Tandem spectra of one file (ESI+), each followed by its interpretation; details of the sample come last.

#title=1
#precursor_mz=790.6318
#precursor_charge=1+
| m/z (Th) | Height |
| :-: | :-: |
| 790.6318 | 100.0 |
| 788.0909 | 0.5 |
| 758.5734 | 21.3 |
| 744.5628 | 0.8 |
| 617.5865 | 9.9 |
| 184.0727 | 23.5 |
Lipid: PC 36:0 (C44H88NO8P, [M+H]+). Retention 8.1 min.
Peak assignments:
790.6318 = precursor
617.5865 = C41H77O3+
184.0727 = C5H15NO4P+

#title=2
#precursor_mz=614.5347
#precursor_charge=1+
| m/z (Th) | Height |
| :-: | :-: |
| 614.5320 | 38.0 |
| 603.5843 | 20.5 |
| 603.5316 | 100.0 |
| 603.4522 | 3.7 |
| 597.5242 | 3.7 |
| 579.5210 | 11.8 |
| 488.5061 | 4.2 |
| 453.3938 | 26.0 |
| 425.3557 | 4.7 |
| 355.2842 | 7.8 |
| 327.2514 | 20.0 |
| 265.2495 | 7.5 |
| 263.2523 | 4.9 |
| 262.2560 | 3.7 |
triacylglycerol; TG 33:0; C36H68O6; [M+NH4]+. Retention 8.1 min.
Peak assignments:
614.5320 = precursor
453.3938 = C28H53O4+
355.2842 = C21H39O4+
327.2514 = C19H35O4+

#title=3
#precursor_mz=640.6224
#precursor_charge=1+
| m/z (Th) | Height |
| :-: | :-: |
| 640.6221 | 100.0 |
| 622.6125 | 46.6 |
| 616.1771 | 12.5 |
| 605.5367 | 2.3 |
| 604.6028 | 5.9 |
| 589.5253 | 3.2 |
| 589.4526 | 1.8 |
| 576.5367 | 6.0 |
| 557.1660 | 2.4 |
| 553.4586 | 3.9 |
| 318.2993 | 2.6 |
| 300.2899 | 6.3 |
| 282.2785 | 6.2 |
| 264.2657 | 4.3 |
Ion C40H82NO4+, likely [M+H]+ of C40H81NO4; structure open. Likely class: Sphingolipids. Estimated probability 0.97. Retention 8.2 min.
Peak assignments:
640.6221 = precursor
622.6125 = C40H80NO3+
604.6028 = C40H78NO2+
318.2993 = C18H40NO3+
300.2899 = C18H38NO2+
282.2785 = C18H36NO+

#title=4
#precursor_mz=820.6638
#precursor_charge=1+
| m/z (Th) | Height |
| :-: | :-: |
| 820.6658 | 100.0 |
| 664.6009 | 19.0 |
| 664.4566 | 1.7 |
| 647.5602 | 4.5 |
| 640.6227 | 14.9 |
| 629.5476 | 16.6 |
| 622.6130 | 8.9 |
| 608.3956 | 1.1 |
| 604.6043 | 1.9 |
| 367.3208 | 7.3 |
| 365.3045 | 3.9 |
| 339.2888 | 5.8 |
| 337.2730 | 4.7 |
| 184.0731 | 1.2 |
Lipid HexCer 41:1;O2 (C47H91NO8, [M+Na]+); chains and positions are not fixed. This ion alone may not settle the call. Estimated probability 0.92. Retention 8.2 min.
Peak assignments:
820.6658 = precursor
664.6009 = C45H78NO2+
640.6227 = C40H82NO4+
629.5476 = C39H74NaO4+
622.6130 = C40H80NO3+
367.3208 = C23H43O3+

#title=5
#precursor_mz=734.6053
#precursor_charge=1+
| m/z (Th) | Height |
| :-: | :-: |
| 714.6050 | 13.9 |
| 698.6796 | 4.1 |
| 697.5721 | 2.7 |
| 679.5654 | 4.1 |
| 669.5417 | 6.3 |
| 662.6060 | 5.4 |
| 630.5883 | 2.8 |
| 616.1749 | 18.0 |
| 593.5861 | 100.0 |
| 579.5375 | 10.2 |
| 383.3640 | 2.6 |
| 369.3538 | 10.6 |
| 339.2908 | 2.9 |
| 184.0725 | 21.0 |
Composition C41H85NO7P+; not identified further. Likely class: Glycerophospholipids. Estimated probability 0.98. Retention 8.3 min.
Peak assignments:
679.5654 = C38H80O7P+
593.5861 = C39H77O3+
369.3538 = C27H45+
184.0725 = C5H15NO4P+

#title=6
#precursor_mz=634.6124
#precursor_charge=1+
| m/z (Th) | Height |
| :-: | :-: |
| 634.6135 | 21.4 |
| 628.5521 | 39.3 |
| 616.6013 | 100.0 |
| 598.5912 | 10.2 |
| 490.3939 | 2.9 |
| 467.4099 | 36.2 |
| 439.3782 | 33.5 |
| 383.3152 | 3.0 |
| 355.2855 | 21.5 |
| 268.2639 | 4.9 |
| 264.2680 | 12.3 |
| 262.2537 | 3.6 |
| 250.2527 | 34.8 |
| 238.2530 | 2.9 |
Ion C41H80NO3+, likely [M+H]+ of C41H79NO3; structure open. Estimated probability 0.97. Retention 8.3 min.
Peak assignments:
634.6135 = precursor
616.6013 = C41H78NO2+
598.5912 = C41H76NO+
268.2639 = C17H34NO+
264.2680 = C18H34N+
250.2527 = C17H32N+

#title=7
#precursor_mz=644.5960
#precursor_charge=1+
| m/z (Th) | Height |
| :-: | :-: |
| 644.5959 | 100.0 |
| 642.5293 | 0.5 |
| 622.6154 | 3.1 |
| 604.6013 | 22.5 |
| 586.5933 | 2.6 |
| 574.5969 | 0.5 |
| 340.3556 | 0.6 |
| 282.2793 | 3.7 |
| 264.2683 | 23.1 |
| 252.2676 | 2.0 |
Ion C40H79NNaO3+, likely [M+Na]+ of C40H79NO3; structure open. Likely class: Sphingolipids. Estimated probability 0.97. Retention 8.5 min.
Peak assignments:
644.5959 = precursor
282.2793 = C18H36NO+
264.2683 = C18H34N+
252.2676 = C17H34N+

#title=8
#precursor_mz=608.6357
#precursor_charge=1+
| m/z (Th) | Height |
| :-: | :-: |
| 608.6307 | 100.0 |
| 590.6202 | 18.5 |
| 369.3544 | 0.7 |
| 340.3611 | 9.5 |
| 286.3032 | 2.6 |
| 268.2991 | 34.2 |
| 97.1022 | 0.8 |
Ion C40H82NO2+, likely [M+H]+ of C40H81NO2; structure open. Likely class: Fatty Acyls. Estimated probability 1.00. Retention 9.0 min.
Peak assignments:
608.6307 = precursor
590.6202 = C40H80NO+
268.2991 = C18H38N+
Ranked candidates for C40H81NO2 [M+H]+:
N-[(2S,3R)-3-hydroxyoctadecan-2-yl]docosanamide, CCCCCCCCCCCCCCCCCCCCCC(=O)NC(C)C(O)CCCCCCCCCCCCCCC (0.30)
CCCCCCCCCCCCCCCCCCCCCC(=O)NC(CO)CCCCCCCCCCCCCCCC (in silico) (0.05)
none of these (0.65)

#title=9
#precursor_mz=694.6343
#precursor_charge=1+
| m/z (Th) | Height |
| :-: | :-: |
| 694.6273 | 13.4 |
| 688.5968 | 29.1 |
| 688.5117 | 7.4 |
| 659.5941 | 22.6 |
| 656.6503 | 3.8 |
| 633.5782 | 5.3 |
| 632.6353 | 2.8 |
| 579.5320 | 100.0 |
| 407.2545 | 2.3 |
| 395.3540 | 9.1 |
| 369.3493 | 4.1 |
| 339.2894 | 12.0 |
Ion C43H84NO5+, likely [M+NH4]+ of C43H80O5; structure open. Likely class: Glycerolipids. Estimated probability 0.93. Retention 9.0 min.
Peak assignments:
694.6273 = precursor
659.5941 = C43H79O4+
633.5782 = C41H77O4+
579.5320 = C37H71O4+
395.3540 = C25H47O3+
369.3493 = C27H45+
339.2894 = C21H39O3+

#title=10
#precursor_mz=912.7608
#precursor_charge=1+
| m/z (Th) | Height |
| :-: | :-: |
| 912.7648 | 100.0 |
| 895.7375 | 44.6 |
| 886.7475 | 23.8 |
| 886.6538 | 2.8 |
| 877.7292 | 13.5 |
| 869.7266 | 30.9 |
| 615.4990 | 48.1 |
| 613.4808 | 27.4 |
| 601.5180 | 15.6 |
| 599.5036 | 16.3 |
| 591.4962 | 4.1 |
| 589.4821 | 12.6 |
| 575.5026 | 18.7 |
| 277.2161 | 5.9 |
Composition C57H102NO7+; not identified further. Estimated probability 1.00. Retention 9.2 min.
Peak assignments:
912.7648 = precursor
895.7375 = C57H99O7+
886.7475 = C55H100NO7+
877.7292 = C57H97O6+
869.7266 = C55H97O7+
615.4990 = C39H67O5+
613.4808 = C39H65O5+
601.5180 = C39H69O4+
599.5036 = C39H67O4+
591.4962 = C37H67O5+
589.4821 = C37H65O5+
575.5026 = C37H67O4+
277.2161 = C18H29O2+

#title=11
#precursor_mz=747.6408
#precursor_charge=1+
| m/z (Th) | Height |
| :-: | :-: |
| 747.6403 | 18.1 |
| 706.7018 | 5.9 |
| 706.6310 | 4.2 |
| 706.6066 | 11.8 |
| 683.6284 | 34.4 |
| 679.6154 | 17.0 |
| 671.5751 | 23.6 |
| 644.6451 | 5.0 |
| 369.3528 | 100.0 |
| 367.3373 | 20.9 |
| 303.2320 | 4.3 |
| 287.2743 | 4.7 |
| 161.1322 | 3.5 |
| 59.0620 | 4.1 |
Composition C49H83N2O3+; not identified further. This ion alone may not settle the call. Estimated probability 0.92. Retention 9.3 min.
Peak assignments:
747.6403 = precursor
679.6154 = C45H79N2O2+
671.5751 = C47H75O2+
369.3528 = C27H45+
367.3373 = C27H43+
303.2320 = C20H31O2+
287.2743 = C21H35+

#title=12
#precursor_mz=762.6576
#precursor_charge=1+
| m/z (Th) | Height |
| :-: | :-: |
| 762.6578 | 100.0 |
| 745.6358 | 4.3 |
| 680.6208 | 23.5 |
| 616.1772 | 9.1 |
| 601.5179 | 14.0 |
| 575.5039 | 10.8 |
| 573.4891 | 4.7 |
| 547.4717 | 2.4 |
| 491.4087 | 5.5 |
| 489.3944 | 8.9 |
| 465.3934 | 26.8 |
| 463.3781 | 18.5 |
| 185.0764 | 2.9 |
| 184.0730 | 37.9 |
The ion is best explained as C47H88NO6+. Retention 9.4 min.
Peak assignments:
762.6578 = precursor
745.6358 = C47H85O6+
680.6208 = C42H82NO5+
601.5179 = C39H69O4+
575.5039 = C37H67O4+
573.4891 = C37H65O4+
547.4717 = C35H63O4+
491.4087 = C31H55O4+
489.3944 = C31H53O4+
465.3934 = C29H53O4+
463.3781 = C29H51O4+
184.0730 = C9H12O4+•

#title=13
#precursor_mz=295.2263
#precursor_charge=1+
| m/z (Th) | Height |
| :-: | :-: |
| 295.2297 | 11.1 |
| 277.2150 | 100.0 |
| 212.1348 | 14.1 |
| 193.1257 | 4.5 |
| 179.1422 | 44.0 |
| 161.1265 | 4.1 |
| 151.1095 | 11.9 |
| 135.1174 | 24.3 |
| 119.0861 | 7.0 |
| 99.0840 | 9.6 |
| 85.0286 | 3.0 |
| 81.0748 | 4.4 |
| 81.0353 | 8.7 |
Composition C18H31O3+; not identified further. Estimated probability 1.00. Retention 9.5 min.
Peak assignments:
295.2297 = precursor
277.2150 = C18H29O2+
179.1422 = C12H19O+
135.1174 = C10H15+
119.0861 = C9H11+

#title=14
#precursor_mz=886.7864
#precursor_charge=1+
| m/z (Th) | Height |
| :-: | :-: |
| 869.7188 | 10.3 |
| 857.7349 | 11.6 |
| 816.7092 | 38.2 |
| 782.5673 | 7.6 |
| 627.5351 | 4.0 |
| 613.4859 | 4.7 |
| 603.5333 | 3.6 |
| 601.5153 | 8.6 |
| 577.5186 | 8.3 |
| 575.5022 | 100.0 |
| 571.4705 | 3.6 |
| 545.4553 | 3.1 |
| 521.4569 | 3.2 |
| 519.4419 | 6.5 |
Composition C56H104NO6+; not identified further. Likely class: Glycerolipids. Estimated probability 0.98. Retention 9.8 min.
Peak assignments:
816.7092 = C51H94NO6+
627.5351 = C41H71O4+
601.5153 = C39H69O4+
577.5186 = C37H69O4+
575.5022 = C37H67O4+
519.4419 = C33H59O4+

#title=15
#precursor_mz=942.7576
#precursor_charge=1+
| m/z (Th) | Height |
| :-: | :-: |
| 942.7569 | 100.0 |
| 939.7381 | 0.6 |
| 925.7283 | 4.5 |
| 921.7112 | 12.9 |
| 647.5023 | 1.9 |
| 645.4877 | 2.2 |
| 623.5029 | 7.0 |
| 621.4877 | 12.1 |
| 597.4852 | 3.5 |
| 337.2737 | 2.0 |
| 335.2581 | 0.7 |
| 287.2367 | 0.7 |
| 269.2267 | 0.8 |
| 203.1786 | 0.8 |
triacylglycerol; TG 58:11; C61H96O6; [M+NH4]+. Retention 9.8 min.
Peak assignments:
942.7569 = precursor
925.7283 = C61H97O6+
647.5023 = C43H67O4+
645.4877 = C43H65O4+
623.5029 = C41H67O4+
621.4877 = C41H65O4+
597.4852 = C39H65O4+
337.2737 = C21H37O3+
335.2581 = C21H35O3+
287.2367 = C20H31O+
269.2267 = C20H29+
203.1786 = C15H23+

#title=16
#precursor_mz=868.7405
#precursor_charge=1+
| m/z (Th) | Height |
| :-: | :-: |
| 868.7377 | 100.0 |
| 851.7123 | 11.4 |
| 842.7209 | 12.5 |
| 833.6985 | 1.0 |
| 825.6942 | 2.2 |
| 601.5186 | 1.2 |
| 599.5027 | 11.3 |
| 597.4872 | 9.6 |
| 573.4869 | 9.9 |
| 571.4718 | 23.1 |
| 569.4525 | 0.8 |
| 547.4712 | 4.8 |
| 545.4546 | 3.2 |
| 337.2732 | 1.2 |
Composition C55H98NO6+; not identified further. Likely class: Glycerolipids. Estimated probability 1.00. Retention 9.8 min.
Peak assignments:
868.7377 = precursor
851.7123 = C55H95O6+
842.7209 = C53H96NO6+
833.6985 = C55H93O5+
825.6942 = C53H93O6+
601.5186 = C39H69O4+
599.5027 = C39H67O4+
597.4872 = C39H65O4+
573.4869 = C37H65O4+
571.4718 = C37H63O4+
547.4712 = C35H63O4+
545.4546 = C35H61O4+
337.2732 = C21H37O3+

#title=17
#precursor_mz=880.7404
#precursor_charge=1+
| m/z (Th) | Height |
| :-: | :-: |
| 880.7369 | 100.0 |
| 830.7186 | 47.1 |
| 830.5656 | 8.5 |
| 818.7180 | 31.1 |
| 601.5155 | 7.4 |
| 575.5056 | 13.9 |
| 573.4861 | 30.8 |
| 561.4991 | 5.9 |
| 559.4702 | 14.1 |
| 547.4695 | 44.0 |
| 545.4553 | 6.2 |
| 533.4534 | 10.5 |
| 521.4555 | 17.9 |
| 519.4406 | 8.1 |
Composition C56H98NO6+; not identified further. Likely class: Glycerolipids. Estimated probability 0.93. Retention 9.9 min.
Peak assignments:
880.7369 = precursor
830.7186 = C52H96NO6+
601.5155 = C39H69O4+
573.4861 = C37H65O4+
561.4991 = C40H65O+
559.4702 = C36H63O4+
547.4695 = C35H63O4+
545.4553 = C35H61O4+
533.4534 = C34H61O4+
521.4555 = C33H61O4+
519.4406 = C33H59O4+

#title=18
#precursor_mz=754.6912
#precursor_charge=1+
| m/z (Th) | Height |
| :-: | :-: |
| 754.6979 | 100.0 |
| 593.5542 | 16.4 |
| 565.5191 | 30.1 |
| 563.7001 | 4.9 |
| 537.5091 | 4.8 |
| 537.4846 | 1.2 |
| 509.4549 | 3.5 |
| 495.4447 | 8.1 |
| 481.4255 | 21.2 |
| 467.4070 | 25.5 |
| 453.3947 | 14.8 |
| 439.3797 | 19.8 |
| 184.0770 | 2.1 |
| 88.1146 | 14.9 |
Lipid: TG 43:0 (C46H88O6, [M+NH4]+). Retention 10.0 min.
Peak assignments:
754.6979 = precursor
593.5542 = C38H73O4+
565.5191 = C36H69O4+
537.4846 = C34H65O4+
509.4549 = C32H61O4+
481.4255 = C30H57O4+
467.4070 = C29H55O4+
453.3947 = C28H53O4+
439.3797 = C27H51O4+

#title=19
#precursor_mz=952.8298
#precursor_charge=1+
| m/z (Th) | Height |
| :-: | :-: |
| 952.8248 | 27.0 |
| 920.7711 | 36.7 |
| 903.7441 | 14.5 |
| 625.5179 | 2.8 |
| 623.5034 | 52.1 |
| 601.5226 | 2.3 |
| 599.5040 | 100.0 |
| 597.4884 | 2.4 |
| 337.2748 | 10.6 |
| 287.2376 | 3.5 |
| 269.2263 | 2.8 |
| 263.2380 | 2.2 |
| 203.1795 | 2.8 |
Ion C61H110NO6+, likely [M+NH4]+ of C61H106O6; structure open. Estimated probability 0.95. Retention 10.0 min.
Peak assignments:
952.8248 = precursor
623.5034 = C41H67O4+
599.5040 = C39H67O4+
337.2748 = C21H37O3+

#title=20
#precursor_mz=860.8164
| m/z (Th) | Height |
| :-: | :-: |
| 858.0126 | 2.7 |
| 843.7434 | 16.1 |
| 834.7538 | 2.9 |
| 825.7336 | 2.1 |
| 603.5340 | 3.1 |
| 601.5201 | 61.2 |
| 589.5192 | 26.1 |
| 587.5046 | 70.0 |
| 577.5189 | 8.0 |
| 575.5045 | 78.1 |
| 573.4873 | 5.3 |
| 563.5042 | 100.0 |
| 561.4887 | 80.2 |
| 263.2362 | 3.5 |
Not annotated. Retention 10.3 min.

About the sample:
Organism: Mus musculus
Sample: treatment: maternal Western diet plus BPA; time: 10 months; material: plasma
Data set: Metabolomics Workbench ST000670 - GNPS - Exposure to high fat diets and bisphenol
